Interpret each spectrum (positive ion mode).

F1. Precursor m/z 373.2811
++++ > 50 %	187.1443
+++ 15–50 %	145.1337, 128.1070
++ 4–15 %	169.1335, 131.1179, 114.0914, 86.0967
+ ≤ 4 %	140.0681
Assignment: Ion formula C18H37N4O4+; adduct and structure open. Class: Carboxylic acids and derivatives. Confidence 1.00. Retention time: 0.6 min.
Peak formulas, by exact mass: 187.1443 C9H19N2O2+ | 169.1335 C9H17N2O+ | 145.1337 C7H17N2O+ | 131.1179 C6H15N2O+ | 128.1070 C7H14NO+ | 114.0914 C6H12NO+ | 86.0967 C5H12N+

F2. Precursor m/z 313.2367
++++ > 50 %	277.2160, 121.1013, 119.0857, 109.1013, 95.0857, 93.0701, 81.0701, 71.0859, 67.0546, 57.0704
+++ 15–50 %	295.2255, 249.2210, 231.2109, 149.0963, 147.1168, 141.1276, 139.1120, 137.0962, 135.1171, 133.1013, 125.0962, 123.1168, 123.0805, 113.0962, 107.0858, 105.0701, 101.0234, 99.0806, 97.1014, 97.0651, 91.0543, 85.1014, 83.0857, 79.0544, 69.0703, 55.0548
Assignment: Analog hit: Nephromopsic acid | CCCCCCCCCCCCCC1OC(=O)C(C)C1C(=O)O | [M+H]+ | delta -14.0157 | -CH2. So [M+H]+ of C18H32O4. Reads as one CH2 fewer (demethylated form or lower homolog). The scaffold is a hypothesis. Retention time: 4.5 min.
Peak formulas, by exact mass: 277.2160 C18H29O2+ loss of 2 H2O | 249.2210 C17H29O+ loss of CH2O2 + H2O | 231.2109 C17H27+ loss of CH6O4 | 147.1168 C11H15+ | 137.0962 C9H13O+ | 135.1171 C10H15+ | 123.1168 C9H15+ | 119.0857 C9H11+ | 109.1013 C8H13+ | 107.0858 C8H11+ | 105.0701 C8H9+ | 97.1014 C7H13+ | 97.0651 C6H9O+ | 95.0857 C7H11+ | 93.0701 C7H9+ | 91.0543 C7H7+ | 85.1014 C6H13+ | 83.0857 C6H11+ | 81.0701 C6H9+ | 79.0544 C6H7+ | 71.0859 C5H11+ | 69.0703 C5H9+ | 67.0546 C5H7+ | 57.0704 C4H9+ | 55.0548 C4H7+

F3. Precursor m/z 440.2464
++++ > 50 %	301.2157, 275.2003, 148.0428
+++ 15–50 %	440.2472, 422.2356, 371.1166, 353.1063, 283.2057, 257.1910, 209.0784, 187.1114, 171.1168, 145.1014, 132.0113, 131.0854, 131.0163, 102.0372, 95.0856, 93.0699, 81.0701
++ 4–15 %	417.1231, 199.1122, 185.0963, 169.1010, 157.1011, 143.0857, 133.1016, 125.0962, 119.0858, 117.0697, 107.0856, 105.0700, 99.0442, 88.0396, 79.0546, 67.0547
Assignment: Ion formula C23H38NO5S+; adduct and structure open. Confidence 0.99. Retention time: 3.5 min.
Peak formulas, by exact mass: 440.2472 C23H38NO5S+ (precursor) | 422.2356 C23H36NO4S+ loss of H2O | 301.2157 C20H29O2+ | 283.2057 C20H27O+ | 275.2003 C18H27O2+ | 257.1910 C18H25O+ | 199.1122 C14H15O+ | 187.1114 C13H15O+ | 185.0963 C13H13O+ | 171.1168 C13H15+ | 169.1010 C13H13+ | 157.1011 C12H13+ | 148.0428 C5H10NO2S+ | 145.1014 C11H13+ | 143.0857 C11H11+ | 132.0113 C4H6NO2S+ | 131.0854 C10H11+ | 131.0163 C5H7O2S+ | 119.0858 C9H11+ | 117.0697 C9H9+ | 107.0856 C8H11+ | 105.0700 C8H9+ | 102.0372 C4H8NS+ | 99.0442 C5H7O2+ | 95.0856 C7H11+ | 93.0699 C7H9+ | 88.0396 C3H6NO2+ | 81.0701 C6H9+ | 79.0546 C6H7+ | 67.0547 C5H7+

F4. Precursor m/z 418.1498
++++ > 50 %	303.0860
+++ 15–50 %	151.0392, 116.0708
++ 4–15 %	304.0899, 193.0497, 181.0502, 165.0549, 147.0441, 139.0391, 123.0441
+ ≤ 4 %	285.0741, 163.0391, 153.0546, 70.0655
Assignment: Ion formula C21H24NO8+; adduct and structure open. Class: Flavonoids. Confidence 0.99. Retention time: 1.7 min.
Peak formulas, by exact mass: 303.0860 C16H15O6+ | 193.0497 C10H9O4+ | 181.0502 C9H9O4+ | 165.0549 C9H9O3+ | 151.0392 C8H7O3+ | 147.0441 C9H7O2+ | 139.0391 C7H7O3+ | 123.0441 C7H7O2+ | 116.0708 C5H10NO2+

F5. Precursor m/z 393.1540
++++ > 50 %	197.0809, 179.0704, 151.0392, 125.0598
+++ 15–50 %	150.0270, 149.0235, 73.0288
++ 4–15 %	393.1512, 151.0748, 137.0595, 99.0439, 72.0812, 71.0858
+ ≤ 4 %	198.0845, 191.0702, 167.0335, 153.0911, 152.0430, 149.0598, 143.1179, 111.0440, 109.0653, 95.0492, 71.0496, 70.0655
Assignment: Ion formula C20H25O8+; adduct and structure open. Class: Organooxygen compounds. Confidence 1.00. Retention time: 2.1 min.
Peak formulas, by exact mass: 393.1512 C20H25O8+ (precursor) | 197.0809 C10H13O4+ | 179.0704 C10H11O3+ | 151.0748 C9H11O2+ | 151.0392 C8H7O3+ | 149.0235 C8H5O3+ | 137.0595 C8H9O2+ | 125.0598 C7H9O2+ | 99.0439 C5H7O2+ | 73.0288 C3H5O2+ | 71.0858 C5H11+

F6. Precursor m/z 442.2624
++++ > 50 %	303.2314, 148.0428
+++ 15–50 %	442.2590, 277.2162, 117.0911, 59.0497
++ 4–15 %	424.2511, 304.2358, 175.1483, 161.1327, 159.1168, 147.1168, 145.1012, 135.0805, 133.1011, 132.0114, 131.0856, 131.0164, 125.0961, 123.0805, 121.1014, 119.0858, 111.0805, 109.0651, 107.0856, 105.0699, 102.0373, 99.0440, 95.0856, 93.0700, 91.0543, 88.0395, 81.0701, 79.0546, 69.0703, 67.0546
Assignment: Ion C23H40NO5S+, likely [M+H]+ of C23H39NO5S; structure open. Confidence 0.92. Retention time: 3.5 min.
Candidates for C23H39NO5S [M+H]+, with the chance of each: Leukotriene E3, CCCCCCCCC=CC=CC=CC(SCC(N)C(=O)O)C(O)CCCC(=O)O (10%) | something else (90%)
Peak formulas, by exact mass: 442.2590 C23H40NO5S+ (precursor) | 424.2511 C23H38NO4S+ loss of H2O | 303.2314 C20H31O2+ | 277.2162 C18H29O2+ | 175.1483 C13H19+ | 161.1327 C12H17+ | 159.1168 C12H15+ | 148.0428 C5H10NO2S+ | 147.1168 C11H15+ | 145.1012 C11H13+ | 135.0805 C9H11O+ | 132.0114 C4H6NO2S+ | 131.0856 C10H11+ | 131.0164 C5H7O2S+ | 119.0858 C9H11+ | 117.0911 C6H13O2+ | 111.0805 C7H11O+ | 109.0651 C7H9O+ | 107.0856 C8H11+ | 105.0699 C8H9+ | 102.0373 C4H8NS+ | 99.0440 C5H7O2+ | 95.0856 C7H11+ | 93.0700 C7H9+ | 91.0543 C7H7+ | 88.0395 C3H6NO2+ | 81.0701 C6H9+ | 79.0546 C6H7+ | 69.0703 C5H9+ | 67.0546 C5H7+ | 59.0497 C3H7O+

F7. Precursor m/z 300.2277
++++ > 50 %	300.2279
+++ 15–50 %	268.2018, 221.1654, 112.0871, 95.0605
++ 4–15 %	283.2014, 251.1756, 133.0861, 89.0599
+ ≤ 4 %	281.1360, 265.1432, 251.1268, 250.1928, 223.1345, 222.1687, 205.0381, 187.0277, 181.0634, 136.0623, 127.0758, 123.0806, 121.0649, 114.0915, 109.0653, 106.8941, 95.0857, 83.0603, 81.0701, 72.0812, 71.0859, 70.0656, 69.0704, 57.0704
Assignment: Tentative composition C15H30N3O3+. Confidence 0.78. Retention time: 1.0 min.
Peak formulas, by exact mass: 300.2279 C15H30N3O3+ (precursor) | 283.2014 C15H27N2O3+ loss of NH3 | 268.2018 C14H26N3O2+ loss of CH4O | 251.1756 C14H23N2O2+ loss of CH7NO | 250.1928 C14H24N3O+ loss of CH6O2 | 221.1654 C13H21N2O+ loss of C2H9NO2 | 127.0758 C7H11O2+ | 121.0649 C8H9O+ | 112.0871 C5H10N3+ | 95.0857 C7H11+ | 95.0605 C5H7N2+ | 72.0812 C4H10N+ | 71.0859 C5H11+ | 70.0656 C4H8N+

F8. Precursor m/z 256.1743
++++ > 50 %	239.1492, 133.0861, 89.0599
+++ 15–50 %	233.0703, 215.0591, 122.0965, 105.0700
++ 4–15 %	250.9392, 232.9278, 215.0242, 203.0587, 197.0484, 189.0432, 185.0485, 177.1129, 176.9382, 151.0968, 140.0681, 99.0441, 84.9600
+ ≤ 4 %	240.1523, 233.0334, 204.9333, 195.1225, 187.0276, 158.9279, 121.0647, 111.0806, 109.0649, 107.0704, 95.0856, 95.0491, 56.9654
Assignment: Ion formula C10H26NO6+; adduct and structure open. Class: Organooxygen compounds. Confidence 0.99. Retention time: 0.7 min.
Peak formulas, by exact mass: 239.1492 C10H23O6+ loss of NH3 | 177.1129 C8H17O4+ loss of C2H9NO2 | 151.0968 C6H15O4+ | 105.0700 C8H9+ | 99.0441 C5H7O2+ | 89.0599 C4H9O2+

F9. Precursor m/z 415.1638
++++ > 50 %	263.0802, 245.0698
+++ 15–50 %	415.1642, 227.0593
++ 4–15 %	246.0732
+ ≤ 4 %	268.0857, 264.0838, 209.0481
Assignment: No confident match or formula. Retention time: 2.8 min.

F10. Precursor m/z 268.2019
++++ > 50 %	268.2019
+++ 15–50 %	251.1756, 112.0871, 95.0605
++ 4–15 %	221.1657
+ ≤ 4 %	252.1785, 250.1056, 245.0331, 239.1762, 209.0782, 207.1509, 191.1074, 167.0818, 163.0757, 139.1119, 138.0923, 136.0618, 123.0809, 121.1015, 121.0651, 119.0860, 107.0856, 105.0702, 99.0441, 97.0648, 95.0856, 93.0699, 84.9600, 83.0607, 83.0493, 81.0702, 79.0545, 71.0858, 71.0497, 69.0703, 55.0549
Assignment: Ion C14H26N3O2+, likely [M+H]+ of C14H25N3O2; structure open. Confidence 0.84. Retention time: 0.8 min.
Peak formulas, by exact mass: 268.2019 C14H26N3O2+ (precursor) | 251.1756 C14H23N2O2+ loss of NH3 | 239.1762 C13H23N2O2+ loss of CH3N | 221.1657 C13H21N2O+ loss of CH5NO | 167.0818 C8H11N2O2+ | 139.1119 C9H15O+ | 121.0651 C8H9O+ | 112.0871 C5H10N3+ | 107.0856 C8H11+ | 99.0441 C5H7O2+ | 95.0856 C7H11+ | 95.0605 C5H7N2+ | 69.0703 C5H9+ | 55.0549 C4H7+

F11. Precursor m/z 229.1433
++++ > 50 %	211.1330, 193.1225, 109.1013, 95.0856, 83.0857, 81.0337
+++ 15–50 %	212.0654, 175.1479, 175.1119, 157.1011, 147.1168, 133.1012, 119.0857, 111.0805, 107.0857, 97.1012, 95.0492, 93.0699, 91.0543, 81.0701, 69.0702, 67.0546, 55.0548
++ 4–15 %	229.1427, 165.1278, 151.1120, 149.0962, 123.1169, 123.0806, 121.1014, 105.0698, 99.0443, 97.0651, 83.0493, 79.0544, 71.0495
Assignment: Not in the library, but it fragments like Brassylic acid (O=C(O)CCCCCCCCCCCC(=O)O) offset by -16.0313 = -CH4. Ion C12H21O4+, neutral C12H20O4. The formula is firmer than the structure. Retention time: 4.1 min.
Peak formulas, by exact mass: 229.1427 C12H21O4+ (precursor) | 211.1330 C12H19O3+ loss of H2O | 193.1225 C12H17O2+ loss of 2 H2O | 175.1119 C12H15O+ loss of 3 H2O | 165.1278 C11H17O+ loss of CH2O2 + H2O | 157.1011 C12H13+ loss of H8O4 | 147.1168 C11H15+ loss of CH6O4 | 123.1169 C9H15+ | 119.0857 C9H11+ | 111.0805 C7H11O+ | 109.1013 C8H13+ | 107.0857 C8H11+ | 105.0698 C8H9+ | 99.0443 C5H7O2+ | 97.1012 C7H13+ | 97.0651 C6H9O+ | 95.0856 C7H11+ | 95.0492 C6H7O+ | 93.0699 C7H9+ | 91.0543 C7H7+ | 83.0857 C6H11+ | 83.0493 C5H7O+ | 81.0701 C6H9+ | 81.0337 C5H5O+ | 79.0544 C6H7+ | 71.0495 C4H7O+ | 69.0702 C5H9+ | 67.0546 C5H7+ | 55.0548 C4H7+

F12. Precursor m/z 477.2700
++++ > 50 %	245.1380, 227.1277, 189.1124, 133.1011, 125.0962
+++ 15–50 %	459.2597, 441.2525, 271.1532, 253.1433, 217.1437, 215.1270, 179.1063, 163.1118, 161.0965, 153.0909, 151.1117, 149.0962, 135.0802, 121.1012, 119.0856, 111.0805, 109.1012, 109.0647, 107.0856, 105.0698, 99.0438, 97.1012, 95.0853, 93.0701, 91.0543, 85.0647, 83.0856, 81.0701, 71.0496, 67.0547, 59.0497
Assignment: Tentative composition C23H41O10+. This ion alone may not settle the call. Confidence 0.71. Retention time: 3.8 min.
Peak formulas, by exact mass: 459.2597 C23H39O9+ loss of H2O | 271.1532 C14H23O5+ | 253.1433 C14H21O4+ | 245.1380 C12H21O5+ | 227.1277 C12H19O4+ | 217.1437 C11H21O4+ | 215.1270 C11H19O4+ | 189.1124 C9H17O4+ | 179.1063 C11H15O2+ | 163.1118 C11H15O+ | 161.0965 C11H13O+ | 153.0909 C9H13O2+ | 151.1117 C10H15O+ | 149.0962 C10H13O+ | 135.0802 C9H11O+ | 119.0856 C9H11+ | 111.0805 C7H11O+ | 109.1012 C8H13+ | 109.0647 C7H9O+ | 107.0856 C8H11+ | 105.0698 C8H9+ | 99.0438 C5H7O2+ | 97.1012 C7H13+ | 95.0853 C7H11+ | 93.0701 C7H9+ | 91.0543 C7H7+ | 85.0647 C5H9O+ | 83.0856 C6H11+ | 81.0701 C6H9+ | 71.0496 C4H7O+ | 67.0547 C5H7+ | 59.0497 C3H7O+

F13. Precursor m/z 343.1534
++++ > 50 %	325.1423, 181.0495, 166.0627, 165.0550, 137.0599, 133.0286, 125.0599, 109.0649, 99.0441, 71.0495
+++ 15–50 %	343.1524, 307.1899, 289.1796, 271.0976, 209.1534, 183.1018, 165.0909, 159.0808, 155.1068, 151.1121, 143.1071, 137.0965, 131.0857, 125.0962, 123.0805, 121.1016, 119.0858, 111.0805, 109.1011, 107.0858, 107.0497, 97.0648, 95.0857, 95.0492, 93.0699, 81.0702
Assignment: Ion formula C20H23O5+; adduct and structure open. Confidence 0.99. Retention time: 3.3 min.
Peak formulas, by exact mass: 343.1524 C20H23O5+ (precursor) | 325.1423 C20H21O4+ loss of H2O | 271.0976 C16H15O4+ loss of C4H8O | 183.1018 C10H15O3+ | 181.0495 C9H9O4+ | 166.0627 C9H10O3+• | 165.0909 C10H13O2+ | 165.0550 C9H9O3+ | 159.0808 C11H11O+ | 155.1068 C9H15O2+ | 151.1121 C10H15O+ | 143.1071 C8H15O2+ | 137.0965 C9H13O+ | 137.0599 C8H9O2+ | 133.0286 C8H5O2+ | 131.0857 C10H11+ | 125.0599 C7H9O2+ | 119.0858 C9H11+ | 111.0805 C7H11O+ | 109.1011 C8H13+ | 109.0649 C7H9O+ | 107.0858 C8H11+ | 107.0497 C7H7O+ | 99.0441 C5H7O2+ | 97.0648 C6H9O+ | 95.0857 C7H11+ | 95.0492 C6H7O+ | 93.0699 C7H9+ | 81.0702 C6H9+ | 71.0495 C4H7O+

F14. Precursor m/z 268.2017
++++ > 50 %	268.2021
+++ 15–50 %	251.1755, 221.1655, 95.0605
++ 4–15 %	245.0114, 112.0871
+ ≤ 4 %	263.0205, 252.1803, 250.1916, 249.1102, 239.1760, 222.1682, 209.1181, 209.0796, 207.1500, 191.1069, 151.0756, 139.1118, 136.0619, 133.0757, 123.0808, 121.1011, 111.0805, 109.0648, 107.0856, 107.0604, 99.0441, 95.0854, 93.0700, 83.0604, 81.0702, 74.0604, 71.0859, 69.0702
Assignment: Ion C14H26N3O2+, likely [M+H]+ of C14H25N3O2; structure open. Confidence 0.82. Retention time: 1.2 min.
Peak formulas, by exact mass: 268.2021 C14H26N3O2+ (precursor) | 251.1755 C14H23N2O2+ loss of NH3 | 221.1655 C13H21N2O+ loss of CH5NO | 139.1118 C9H15O+ | 112.0871 C5H10N3+ | 95.0605 C5H7N2+

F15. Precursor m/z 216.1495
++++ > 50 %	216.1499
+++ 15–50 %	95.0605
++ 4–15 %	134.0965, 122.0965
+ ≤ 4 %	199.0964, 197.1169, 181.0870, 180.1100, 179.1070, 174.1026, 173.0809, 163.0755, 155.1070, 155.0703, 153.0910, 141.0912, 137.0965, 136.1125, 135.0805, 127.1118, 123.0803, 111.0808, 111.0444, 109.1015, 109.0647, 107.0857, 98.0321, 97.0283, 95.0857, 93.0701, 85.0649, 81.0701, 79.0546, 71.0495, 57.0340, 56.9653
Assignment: Ion C13H18N3+, likely [M+H]+ of C13H17N3; structure open. Confidence 0.94. Retention time: 2.4 min.
Peak formulas, by exact mass: 216.1499 C13H18N3+ (precursor) | 174.1026 C10H12N3+ loss of C3H6 | 134.0965 C9H12N+ loss of C4H6N2 | 122.0965 C8H12N+ loss of C5H6N2 | 107.0857 C8H11+ | 95.0857 C7H11+ | 95.0605 C5H7N2+ | 93.0701 C7H9+ | 81.0701 C6H9+

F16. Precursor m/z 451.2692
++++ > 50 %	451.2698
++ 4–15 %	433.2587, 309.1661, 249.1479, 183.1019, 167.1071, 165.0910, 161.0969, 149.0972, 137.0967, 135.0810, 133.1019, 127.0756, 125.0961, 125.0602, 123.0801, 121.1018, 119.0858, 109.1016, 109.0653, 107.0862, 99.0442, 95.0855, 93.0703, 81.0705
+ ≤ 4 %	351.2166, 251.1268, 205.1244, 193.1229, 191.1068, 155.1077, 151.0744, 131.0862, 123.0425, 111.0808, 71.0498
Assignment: Best formula C25H38O7 as [M+H]+; not identified further. Retention time: 3.9 min.
Peak formulas, by exact mass: 451.2698 C25H39O7+ (precursor) | 433.2587 C25H37O6+ loss of H2O | 351.2166 C20H31O5+ | 249.1479 C15H21O3+ | 193.1229 C12H17O2+ | 191.1068 C12H15O2+ | 183.1019 C10H15O3+ | 167.1071 C10H15O2+ | 165.0910 C10H13O2+ | 161.0969 C11H13O+ | 155.1077 C9H15O2+ | 149.0972 C10H13O+ | 137.0967 C9H13O+ | 135.0810 C9H11O+ | 131.0862 C10H11+ | 127.0756 C7H11O2+ | 125.0602 C7H9O2+ | 119.0858 C9H11+ | 111.0808 C7H11O+ | 109.1016 C8H13+ | 109.0653 C7H9O+ | 107.0862 C8H11+ | 99.0442 C5H7O2+ | 95.0855 C7H11+ | 93.0703 C7H9+ | 81.0705 C6H9+ | 71.0498 C4H7O+

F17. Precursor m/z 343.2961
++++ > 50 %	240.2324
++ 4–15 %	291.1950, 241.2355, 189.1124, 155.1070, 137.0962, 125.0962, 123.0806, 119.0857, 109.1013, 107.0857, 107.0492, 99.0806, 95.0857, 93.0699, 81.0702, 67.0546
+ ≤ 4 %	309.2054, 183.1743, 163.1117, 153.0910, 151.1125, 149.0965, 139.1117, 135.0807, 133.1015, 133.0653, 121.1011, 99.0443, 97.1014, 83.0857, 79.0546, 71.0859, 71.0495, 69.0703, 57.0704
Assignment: Ion formula C19H39N2O3+; adduct and structure open. Confidence 1.00. Retention time: 4.3 min.
Peak formulas, by exact mass: 240.2324 C15H30NO+ | 155.1070 C9H15O2+ | 137.0962 C9H13O+ | 119.0857 C9H11+ | 109.1013 C8H13+ | 107.0857 C8H11+ | 107.0492 C7H7O+ | 99.0806 C6H11O+ | 95.0857 C7H11+ | 93.0699 C7H9+ | 81.0702 C6H9+ | 67.0546 C5H7+

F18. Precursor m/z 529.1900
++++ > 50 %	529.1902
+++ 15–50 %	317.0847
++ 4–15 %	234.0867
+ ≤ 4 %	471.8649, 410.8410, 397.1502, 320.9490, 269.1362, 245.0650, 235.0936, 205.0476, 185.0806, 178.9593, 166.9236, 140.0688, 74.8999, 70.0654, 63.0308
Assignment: Ion C22H34NaO13+, likely [M+Na]+ of C22H34O13; structure open. Confidence 0.90. Retention time: 1.8 min.
Peak formulas, by exact mass: 529.1902 C22H34NaO13+ (precursor) | 397.1502 C19H25O9+ | 317.0847 C11H18NaO9+ | 269.1362 C12H22NaO5+ | 245.0650 C10H13O7+ | 235.0936 C11H16NaO4+ | 234.0867 C11H15NaO4+• | 205.0476 C9H10NaO4+ | 185.0806 C9H13O4+

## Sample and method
Source: Homo sapiens
Acquired on: Q Exactive
Method: C18 positive ESI, Q Exactive
Clinical group: healthy
Extract: ethanol-water (9:1)
Material: vagina
Dataset: Amerindians UrbanizationGradient
Tags: feces, urine, skin, urban
